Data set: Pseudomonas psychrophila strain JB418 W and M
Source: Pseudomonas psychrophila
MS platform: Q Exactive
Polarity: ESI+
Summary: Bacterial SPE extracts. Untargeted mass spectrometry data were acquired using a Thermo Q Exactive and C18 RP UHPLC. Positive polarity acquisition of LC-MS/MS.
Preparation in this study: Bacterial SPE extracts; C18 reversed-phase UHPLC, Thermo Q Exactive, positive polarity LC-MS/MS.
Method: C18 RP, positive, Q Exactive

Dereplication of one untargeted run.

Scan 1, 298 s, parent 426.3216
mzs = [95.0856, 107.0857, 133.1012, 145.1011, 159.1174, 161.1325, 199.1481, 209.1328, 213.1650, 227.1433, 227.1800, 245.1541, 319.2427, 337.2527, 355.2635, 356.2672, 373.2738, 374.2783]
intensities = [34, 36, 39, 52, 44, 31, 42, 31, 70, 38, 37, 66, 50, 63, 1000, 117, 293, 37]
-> C24H40O5, seen as [M+NH4]+. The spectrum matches cholic acid, CC(CCC(=O)O)C1CCC2C3C(O)CC4CC(O)CCC4(C)C3CC(O)C12C (MSI level 2).
Peak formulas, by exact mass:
95.0856: C7H11+
107.0857: C8H11+
133.1012: C10H13+
145.1011: C11H13+
159.1174: C12H15+
161.1325: C12H17+
199.1481: C15H19+
209.1328: C16H17+
227.1433: C16H19O+
227.1800: C17H23+
337.2527: C24H33O+ (H11NO4 lost)
355.2635: C24H35O2+ (H9NO3 lost)
373.2738: C24H37O3+ (2 H2O + NH3 lost)

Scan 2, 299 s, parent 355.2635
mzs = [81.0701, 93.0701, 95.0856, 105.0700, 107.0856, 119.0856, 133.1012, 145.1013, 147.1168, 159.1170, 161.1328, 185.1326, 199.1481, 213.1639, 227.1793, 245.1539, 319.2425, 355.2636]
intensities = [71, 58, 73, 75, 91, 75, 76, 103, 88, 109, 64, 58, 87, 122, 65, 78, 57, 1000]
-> The ion is C24H35O2+. (p = 1.00).
Peak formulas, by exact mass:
81.0701: C6H9+
93.0701: C7H9+
95.0856: C7H11+
105.0700: C8H9+
107.0856: C8H11+
119.0856: C9H11+
133.1012: C10H13+
145.1013: C11H13+
147.1168: C11H15+
159.1170: C12H15+
161.1328: C12H17+
185.1326: C14H17+
199.1481: C15H19+
213.1639: C16H21+
227.1793: C17H23+
245.1539: C16H21O2+
319.2425: C24H31+ (2 H2O lost)
355.2636: C24H35O2+ (precursor)

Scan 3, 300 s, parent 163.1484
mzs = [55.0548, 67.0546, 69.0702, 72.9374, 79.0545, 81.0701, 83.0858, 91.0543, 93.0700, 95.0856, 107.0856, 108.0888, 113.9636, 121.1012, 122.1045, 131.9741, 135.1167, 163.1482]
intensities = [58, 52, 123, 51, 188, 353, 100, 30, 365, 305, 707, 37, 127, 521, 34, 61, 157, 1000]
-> The ion is C12H19+. (p = 0.99).
Peak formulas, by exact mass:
55.0548: C4H7+
67.0546: C5H7+ (C7H12 lost)
69.0702: C5H9+ (C7H10 lost)
79.0545: C6H7+ (C6H12 lost)
81.0701: C6H9+ (C6H10 lost)
83.0858: C6H11+ (C6H8 lost)
91.0543: C7H7+ (C5H12 lost)
93.0700: C7H9+ (C5H10 lost)
95.0856: C7H11+ (C5H8 lost)
107.0856: C8H11+ (C4H8 lost)
121.1012: C9H13+ (C3H6 lost)
135.1167: C10H15+ (C2H4 lost)
163.1482: C12H19+ (precursor)

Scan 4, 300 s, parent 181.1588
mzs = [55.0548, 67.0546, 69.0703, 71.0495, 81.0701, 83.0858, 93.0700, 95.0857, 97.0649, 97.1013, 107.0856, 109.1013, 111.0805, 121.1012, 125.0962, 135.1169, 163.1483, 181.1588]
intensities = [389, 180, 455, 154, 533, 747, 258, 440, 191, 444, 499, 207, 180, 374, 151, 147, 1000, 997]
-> The ion is C12H21O+. (p = 1.00).
Peak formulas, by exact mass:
55.0548: C4H7+
67.0546: C5H7+
69.0703: C5H9+
71.0495: C4H7O+
81.0701: C6H9+
83.0858: C6H11+ (C6H10O lost)
93.0700: C7H9+ (C5H12O lost)
95.0857: C7H11+ (C5H10O lost)
97.0649: C6H9O+ (C6H12 lost)
97.1013: C7H13+ (C5H8O lost)
107.0856: C8H11+ (C4H10O lost)
109.1013: C8H13+ (C4H8O lost)
111.0805: C7H11O+ (C5H10 lost)
121.1012: C9H13+ (C3H8O lost)
125.0962: C8H13O+ (C4H8 lost)
135.1169: C10H15+ (C2H6O lost)
163.1483: C12H19+ (H2O lost)
181.1588: C12H21O+ (precursor)

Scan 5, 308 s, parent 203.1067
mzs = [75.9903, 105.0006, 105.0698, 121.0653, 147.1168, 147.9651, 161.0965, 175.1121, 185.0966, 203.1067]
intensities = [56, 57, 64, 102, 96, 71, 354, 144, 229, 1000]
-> The ion is C13H15O2+. (p = 0.99).
Peak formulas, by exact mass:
105.0698: C8H9+ (C5H6O2 lost)
121.0653: C8H9O+ (C5H6O lost)
147.1168: C11H15+ (C2O2 lost)
161.0965: C11H13O+ (C2H2O lost)
175.1121: C12H15O+ (CO lost)
185.0966: C13H13O+ (H2O lost)
203.1067: C13H15O2+ (precursor)

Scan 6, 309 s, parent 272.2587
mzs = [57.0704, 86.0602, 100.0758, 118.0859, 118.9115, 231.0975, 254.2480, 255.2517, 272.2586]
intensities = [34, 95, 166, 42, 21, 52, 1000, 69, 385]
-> C16H34NO2+; most likely C16H33NO2 as [M+H]+. No structure assigned. (p = 0.81).
Structure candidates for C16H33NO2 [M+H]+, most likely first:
CCCCCCCCCCCCN1CCOC(O)C1 (in silico) (0.11)
not listed (0.89)
Peak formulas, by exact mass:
86.0602: C4H8NO+
100.0758: C5H10NO+
118.0859: C5H12NO2+
254.2480: C16H32NO+ (H2O lost)
272.2586: C16H34NO2+ (precursor)

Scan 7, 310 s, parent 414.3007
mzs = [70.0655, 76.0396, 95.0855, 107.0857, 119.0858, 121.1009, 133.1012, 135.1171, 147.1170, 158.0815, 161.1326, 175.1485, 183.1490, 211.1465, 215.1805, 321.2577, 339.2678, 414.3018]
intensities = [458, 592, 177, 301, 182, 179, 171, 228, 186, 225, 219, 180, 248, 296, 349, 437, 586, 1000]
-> The ion is C26H40NO3+. (p = 1.00).
Peak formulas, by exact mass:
70.0655: C4H8N+
76.0396: C2H6NO2+
95.0855: C7H11+
107.0857: C8H11+
119.0858: C9H11+
121.1009: C9H13+
133.1012: C10H13+
135.1171: C10H15+
147.1170: C11H15+
158.0815: C7H12NO3+
161.1326: C12H17+
175.1485: C13H19+
215.1805: C16H23+
321.2577: C24H33+ (C2H7NO3 lost)
339.2678: C24H35O+ (C2H5NO2 lost)
414.3018: C26H40NO3+ (precursor)

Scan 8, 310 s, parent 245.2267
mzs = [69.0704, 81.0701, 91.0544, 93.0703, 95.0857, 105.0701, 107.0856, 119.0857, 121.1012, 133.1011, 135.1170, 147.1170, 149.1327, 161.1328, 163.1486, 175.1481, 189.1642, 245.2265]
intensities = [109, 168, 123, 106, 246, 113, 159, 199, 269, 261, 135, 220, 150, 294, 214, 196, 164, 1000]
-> The ion is C18H29+. (p = 1.00).
Peak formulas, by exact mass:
69.0704: C5H9+
81.0701: C6H9+
91.0544: C7H7+
93.0703: C7H9+
95.0857: C7H11+
105.0701: C8H9+
107.0856: C8H11+
119.0857: C9H11+
121.1012: C9H13+
133.1011: C10H13+
135.1170: C10H15+
147.1170: C11H15+ (C7H14 lost)
149.1327: C11H17+ (C7H12 lost)
161.1328: C12H17+ (C6H12 lost)
163.1486: C12H19+ (C6H10 lost)
175.1481: C13H19+ (C5H10 lost)
189.1642: C14H21+ (C4H8 lost)
245.2265: C18H29+ (precursor)

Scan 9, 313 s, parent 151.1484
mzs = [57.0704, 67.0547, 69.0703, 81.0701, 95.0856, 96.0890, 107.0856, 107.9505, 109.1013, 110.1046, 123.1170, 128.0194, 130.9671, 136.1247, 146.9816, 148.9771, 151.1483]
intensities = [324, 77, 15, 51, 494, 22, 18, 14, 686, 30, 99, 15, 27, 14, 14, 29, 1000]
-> The ion is C11H19+. (p = 1.00).
Peak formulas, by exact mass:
57.0704: C4H9+ (C7H10 lost)
67.0547: C5H7+ (C6H12 lost)
81.0701: C6H9+ (C5H10 lost)
95.0856: C7H11+ (C4H8 lost)
109.1013: C8H13+ (C3H6 lost)
123.1170: C9H15+ (C2H4 lost)
151.1483: C11H19+ (precursor)

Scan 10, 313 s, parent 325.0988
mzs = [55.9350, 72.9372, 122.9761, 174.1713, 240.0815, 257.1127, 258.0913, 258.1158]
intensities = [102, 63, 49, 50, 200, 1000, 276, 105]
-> No confident match or formula.

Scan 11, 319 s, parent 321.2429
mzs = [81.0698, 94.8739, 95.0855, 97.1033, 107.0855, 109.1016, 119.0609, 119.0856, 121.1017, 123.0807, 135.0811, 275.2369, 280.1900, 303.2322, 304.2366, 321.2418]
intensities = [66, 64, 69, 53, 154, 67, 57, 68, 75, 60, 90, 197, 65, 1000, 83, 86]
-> C20H33O3+; most likely C20H32O3 as [M+H]+. No structure assigned. (p = 0.94).
Peak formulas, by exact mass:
81.0698: C6H9+
95.0855: C7H11+
107.0855: C8H11+
109.1016: C8H13+
119.0856: C9H11+
121.1017: C9H13+
123.0807: C8H11O+
135.0811: C9H11O+
275.2369: C19H31O+ (CH2O2 lost)
303.2322: C20H31O2+ (H2O lost)
321.2418: C20H33O3+ (precursor)

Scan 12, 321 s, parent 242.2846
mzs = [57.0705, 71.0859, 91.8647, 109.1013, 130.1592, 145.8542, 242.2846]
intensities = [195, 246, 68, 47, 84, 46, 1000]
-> The ion is C16H36N+. Class: Organonitrogen compounds. (p = 1.00).
Peak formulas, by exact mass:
57.0705: C4H9+
71.0859: C5H11+
130.1592: C8H20N+
242.2846: C16H36N+ (precursor)

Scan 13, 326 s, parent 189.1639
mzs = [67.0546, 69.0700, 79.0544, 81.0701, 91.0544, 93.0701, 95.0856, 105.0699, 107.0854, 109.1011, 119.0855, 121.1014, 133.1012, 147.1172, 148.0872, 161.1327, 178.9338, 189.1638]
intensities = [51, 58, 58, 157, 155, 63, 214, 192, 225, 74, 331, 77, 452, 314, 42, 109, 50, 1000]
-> The ion is C14H21+. (p = 1.00).
Peak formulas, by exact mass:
67.0546: C5H7+
69.0700: C5H9+
79.0544: C6H7+
81.0701: C6H9+
91.0544: C7H7+ (C7H14 lost)
93.0701: C7H9+ (C7H12 lost)
95.0856: C7H11+ (C7H10 lost)
105.0699: C8H9+ (C6H12 lost)
107.0854: C8H11+ (C6H10 lost)
109.1011: C8H13+ (C6H8 lost)
119.0855: C9H11+ (C5H10 lost)
121.1014: C9H13+ (C5H8 lost)
133.1012: C10H13+ (C4H8 lost)
147.1172: C11H15+ (C3H6 lost)
161.1327: C12H17+ (C2H4 lost)
189.1638: C14H21+ (precursor)

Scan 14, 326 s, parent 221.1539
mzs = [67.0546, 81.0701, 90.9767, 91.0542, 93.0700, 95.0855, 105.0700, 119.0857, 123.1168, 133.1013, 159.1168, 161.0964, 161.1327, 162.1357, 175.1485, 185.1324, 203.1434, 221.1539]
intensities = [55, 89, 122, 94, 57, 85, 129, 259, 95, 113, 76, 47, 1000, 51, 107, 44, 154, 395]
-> The ion is C14H21O2+. (p = 1.00).
Peak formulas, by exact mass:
67.0546: C5H7+
81.0701: C6H9+
91.0542: C7H7+
93.0700: C7H9+
95.0855: C7H11+
105.0700: C8H9+
119.0857: C9H11+
123.1168: C9H15+ (C5H6O2 lost)
133.1013: C10H13+ (C4H8O2 lost)
159.1168: C12H15+ (C2H6O2 lost)
161.0964: C11H13O+ (C3H8O lost)
161.1327: C12H17+ (C2H4O2 lost)
175.1485: C13H19+ (CH2O2 lost)
185.1324: C14H17+ (2 H2O lost)
203.1434: C14H19O+ (H2O lost)
221.1539: C14H21O2+ (precursor)

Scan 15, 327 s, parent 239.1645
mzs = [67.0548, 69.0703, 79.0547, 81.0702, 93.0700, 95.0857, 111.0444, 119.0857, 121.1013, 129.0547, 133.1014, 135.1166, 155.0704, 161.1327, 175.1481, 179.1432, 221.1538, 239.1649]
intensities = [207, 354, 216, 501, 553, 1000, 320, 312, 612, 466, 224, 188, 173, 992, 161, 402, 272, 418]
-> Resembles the [M+H]+ spectrum of 1-methyl-4-(6-methylhept-5-en-2-yl)-2,3-dioxabicyclo[2.2.2]oct-5-ene (CC(C)=CCCC(C)C12C=CC(C)(CC1)OO2, m/z 237.1849); the precursor differs by +O -CH2. 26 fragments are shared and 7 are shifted. So [M+H]+ of C14H22O3. The scaffold is a hypothesis.
Peak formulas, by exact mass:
67.0548: C5H7+
69.0703: C5H9+
79.0547: C6H7+
81.0702: C6H9+
93.0700: C7H9+
95.0857: C7H11+
119.0857: C9H11+
121.1013: C9H13+
133.1014: C10H13+
135.1166: C10H15+
155.0704: C8H11O3+ (C6H12 lost)
161.1327: C12H17+ (C2H6O3 lost)
175.1481: C13H19+ (CH2O2 + H2O lost)
179.1432: C12H19O+ (C2H4O2 lost)
221.1538: C14H21O2+ (H2O lost)
239.1649: C14H23O3+ (precursor)

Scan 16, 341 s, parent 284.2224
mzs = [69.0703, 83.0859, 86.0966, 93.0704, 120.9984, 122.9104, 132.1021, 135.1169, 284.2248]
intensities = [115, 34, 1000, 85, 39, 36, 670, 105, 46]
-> C16H30NO3+; most likely C16H29NO3 as [M+H]+. No structure assigned. (p = 0.72).
Peak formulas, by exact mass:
69.0703: C5H9+
86.0966: C5H12N+
93.0704: C7H9+
132.1021: C6H14NO2+
135.1169: C10H15+
284.2248: C16H30NO3+ (precursor)

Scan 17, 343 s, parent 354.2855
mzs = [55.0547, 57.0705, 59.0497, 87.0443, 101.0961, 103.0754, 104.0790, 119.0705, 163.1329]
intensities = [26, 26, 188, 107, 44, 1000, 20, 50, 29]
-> C17H40NO6+; most likely C17H36O6 as [M+NH4]+. No structure assigned. (p = 0.95).
Structure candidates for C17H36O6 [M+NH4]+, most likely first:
CCCCOCCOCCOCOCCOCCOCCCC (0.42)
not listed (0.58)
Peak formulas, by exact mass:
59.0497: C3H7O+
87.0443: C4H7O2+
101.0961: C6H13O+
103.0754: C5H11O2+
119.0705: C5H11O3+

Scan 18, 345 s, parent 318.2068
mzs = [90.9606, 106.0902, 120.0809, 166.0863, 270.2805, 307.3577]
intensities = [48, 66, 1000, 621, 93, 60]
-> The ion is C19H28NO3+. (p = 1.00).
Peak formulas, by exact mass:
120.0809: C8H10N+
166.0863: C9H12NO2+

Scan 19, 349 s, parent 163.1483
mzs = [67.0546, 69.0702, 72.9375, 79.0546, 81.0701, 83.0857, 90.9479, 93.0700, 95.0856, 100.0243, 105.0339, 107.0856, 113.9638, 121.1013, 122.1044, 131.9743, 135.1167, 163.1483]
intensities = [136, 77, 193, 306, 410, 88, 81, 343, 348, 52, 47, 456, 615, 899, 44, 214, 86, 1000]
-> The ion is C12H19+. (p = 0.99).
Peak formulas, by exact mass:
67.0546: C5H7+ (C7H12 lost)
69.0702: C5H9+ (C7H10 lost)
79.0546: C6H7+ (C6H12 lost)
81.0701: C6H9+ (C6H10 lost)
83.0857: C6H11+ (C6H8 lost)
93.0700: C7H9+ (C5H10 lost)
95.0856: C7H11+ (C5H8 lost)
107.0856: C8H11+ (C4H8 lost)
121.1013: C9H13+ (C3H6 lost)
135.1167: C10H15+ (C2H4 lost)
163.1483: C12H19+ (precursor)

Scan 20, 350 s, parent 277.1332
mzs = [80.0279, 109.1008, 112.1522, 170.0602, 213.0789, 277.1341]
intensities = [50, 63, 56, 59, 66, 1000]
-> Unassigned.

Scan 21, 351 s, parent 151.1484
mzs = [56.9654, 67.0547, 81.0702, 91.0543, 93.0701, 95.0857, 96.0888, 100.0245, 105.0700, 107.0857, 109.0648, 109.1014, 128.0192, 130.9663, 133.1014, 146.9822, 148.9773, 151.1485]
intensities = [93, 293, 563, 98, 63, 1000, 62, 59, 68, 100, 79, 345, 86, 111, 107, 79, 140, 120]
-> The ion is C11H19+. (p = 1.00).
Peak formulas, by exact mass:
67.0547: C5H7+ (C6H12 lost)
81.0702: C6H9+ (C5H10 lost)
93.0701: C7H9+ (C4H10 lost)
95.0857: C7H11+ (C4H8 lost)
107.0857: C8H11+ (C3H8 lost)
109.1014: C8H13+ (C3H6 lost)
151.1485: C11H19+ (precursor)

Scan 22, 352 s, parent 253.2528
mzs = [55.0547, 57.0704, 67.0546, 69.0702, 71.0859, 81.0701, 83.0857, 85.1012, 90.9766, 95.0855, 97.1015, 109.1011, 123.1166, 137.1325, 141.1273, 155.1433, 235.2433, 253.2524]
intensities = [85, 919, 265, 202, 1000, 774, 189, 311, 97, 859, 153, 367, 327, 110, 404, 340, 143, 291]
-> Level 3: related to the [M+H-H2O]+ ion of stearic acid, CCCCCCCCCCCCCCCCCC(=O)O, with -CH2 (-14.0157 Da). 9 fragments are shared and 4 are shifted. Ion formula C17H33O+. The link is tentative.
Peak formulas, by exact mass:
55.0547: C4H7+
57.0704: C4H9+
67.0546: C5H7+
69.0702: C5H9+
71.0859: C5H11+
81.0701: C6H9+
83.0857: C6H11+
85.1012: C6H13+
95.0855: C7H11+
97.1015: C7H13+
109.1011: C8H13+
123.1166: C9H15+
137.1325: C10H17+
253.2524: C17H33O+ (precursor)

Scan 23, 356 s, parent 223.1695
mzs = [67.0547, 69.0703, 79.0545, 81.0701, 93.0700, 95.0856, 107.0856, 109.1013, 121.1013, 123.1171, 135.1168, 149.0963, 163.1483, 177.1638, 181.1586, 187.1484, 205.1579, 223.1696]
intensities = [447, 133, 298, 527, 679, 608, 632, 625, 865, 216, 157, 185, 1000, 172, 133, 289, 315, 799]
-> The ion is C14H23O2+. (p = 1.00).
Peak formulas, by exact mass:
67.0547: C5H7+
69.0703: C5H9+
79.0545: C6H7+
81.0701: C6H9+
93.0700: C7H9+
95.0856: C7H11+
107.0856: C8H11+
109.1013: C8H13+
121.1013: C9H13+
123.1171: C9H15+
135.1168: C10H15+ (C4H8O2 lost)
149.0963: C10H13O+ (C4H10O lost)
163.1483: C12H19+ (C2H4O2 lost)
177.1638: C13H21+ (CH2O2 lost)
181.1586: C12H21O+ (C2H2O lost)
187.1484: C14H19+ (2 H2O lost)
223.1696: C14H23O2+ (precursor)

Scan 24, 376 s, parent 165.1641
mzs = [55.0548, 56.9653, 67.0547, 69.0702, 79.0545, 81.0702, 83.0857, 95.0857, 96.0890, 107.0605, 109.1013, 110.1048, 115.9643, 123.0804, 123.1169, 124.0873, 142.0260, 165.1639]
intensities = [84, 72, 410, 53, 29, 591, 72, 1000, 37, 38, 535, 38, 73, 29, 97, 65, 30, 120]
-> The ion is C12H21+. (p = 1.00).
Structure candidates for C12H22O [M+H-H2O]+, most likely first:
Geosmin, CC1CCCC2(C)CCCCC12O (0.06)
dodeca-3,5-dien-2-ol, CCCCCCC=CC=CC(C)O (0.06)
CCC=CC=CC(O)CCCCC (in silico) (0.03)
not listed (0.85)
Peak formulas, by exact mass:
55.0548: C4H7+
67.0547: C5H7+ (C7H14 lost)
69.0702: C5H9+ (C7H12 lost)
81.0702: C6H9+ (C6H12 lost)
83.0857: C6H11+ (C6H10 lost)
95.0857: C7H11+ (C5H10 lost)
109.1013: C8H13+ (C4H8 lost)
123.1169: C9H15+ (C3H6 lost)
165.1639: C12H21+ (precursor)

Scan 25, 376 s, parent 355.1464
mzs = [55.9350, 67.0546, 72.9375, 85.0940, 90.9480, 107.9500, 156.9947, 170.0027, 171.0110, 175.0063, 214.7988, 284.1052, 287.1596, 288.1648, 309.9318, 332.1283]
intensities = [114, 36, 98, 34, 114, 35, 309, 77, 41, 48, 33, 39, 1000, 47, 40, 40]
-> Unknown.

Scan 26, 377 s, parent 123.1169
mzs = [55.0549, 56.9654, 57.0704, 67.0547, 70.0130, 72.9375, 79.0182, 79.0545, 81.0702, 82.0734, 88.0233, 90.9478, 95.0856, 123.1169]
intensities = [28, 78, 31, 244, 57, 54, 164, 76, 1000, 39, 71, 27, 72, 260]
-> The ion is C9H15+. (p = 1.00).
Peak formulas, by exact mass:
67.0547: C5H7+ (C4H8 lost)
79.0545: C6H7+ (C3H8 lost)
81.0702: C6H9+ (C3H6 lost)
95.0856: C7H11+ (C2H4 lost)
123.1169: C9H15+ (precursor)

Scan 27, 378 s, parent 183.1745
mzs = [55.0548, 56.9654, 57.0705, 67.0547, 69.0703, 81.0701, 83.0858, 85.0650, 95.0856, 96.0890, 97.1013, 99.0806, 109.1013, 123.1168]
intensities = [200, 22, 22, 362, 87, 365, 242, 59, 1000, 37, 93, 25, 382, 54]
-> The ion is C12H23O+. (p = 1.00).
Peak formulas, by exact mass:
55.0548: C4H7+
67.0547: C5H7+
69.0703: C5H9+
81.0701: C6H9+
83.0858: C6H11+
85.0650: C5H9O+ (C7H14 lost)
95.0856: C7H11+ (C5H12O lost)
97.1013: C7H13+ (C5H10O lost)
109.1013: C8H13+ (C4H10O lost)
123.1168: C9H15+ (C3H8O lost)

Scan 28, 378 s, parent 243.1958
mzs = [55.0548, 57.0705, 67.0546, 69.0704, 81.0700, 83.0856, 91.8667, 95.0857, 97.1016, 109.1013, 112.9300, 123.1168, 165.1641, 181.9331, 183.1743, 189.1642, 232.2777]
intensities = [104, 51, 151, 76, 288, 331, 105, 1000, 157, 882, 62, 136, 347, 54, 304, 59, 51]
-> The ion is C14H27O3+. (p = 1.00).
Structure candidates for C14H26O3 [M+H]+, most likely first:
[(Z)-12-hydroxydodec-9-enyl] acetate, CC(=O)OCCCCCCCCC=CCCO (0.15)
not listed (0.85)
Peak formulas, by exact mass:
55.0548: C4H7+
57.0705: C4H9+
67.0546: C5H7+
69.0704: C5H9+
81.0700: C6H9+
83.0856: C6H11+
95.0857: C7H11+
97.1016: C7H13+
109.1013: C8H13+
123.1168: C9H15+
165.1641: C12H21+ (C2H6O3 lost)
183.1743: C12H23O+ (C2H4O2 lost)
189.1642: C14H21+ (3 H2O lost)

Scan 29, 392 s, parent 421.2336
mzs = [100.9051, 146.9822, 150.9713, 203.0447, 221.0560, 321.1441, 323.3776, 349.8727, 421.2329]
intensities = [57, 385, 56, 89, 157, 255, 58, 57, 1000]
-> C18H39NaO7P+; most likely C18H39O7P as [M+Na]+. No structure assigned. (p = 0.98).
Structure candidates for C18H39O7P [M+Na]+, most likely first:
Tri(butoxyethyl)phosphate, CCCCOCCOP(=O)(OCCOCCCC)OCCOCCCC (0.17)
not listed (0.83)
Peak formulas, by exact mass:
146.9822: C2H5NaO4P+
203.0447: C6H13NaO4P+
221.0560: C6H15NaO5P+
321.1441: C12H27NaO6P+
421.2329: C18H39NaO7P+ (precursor)
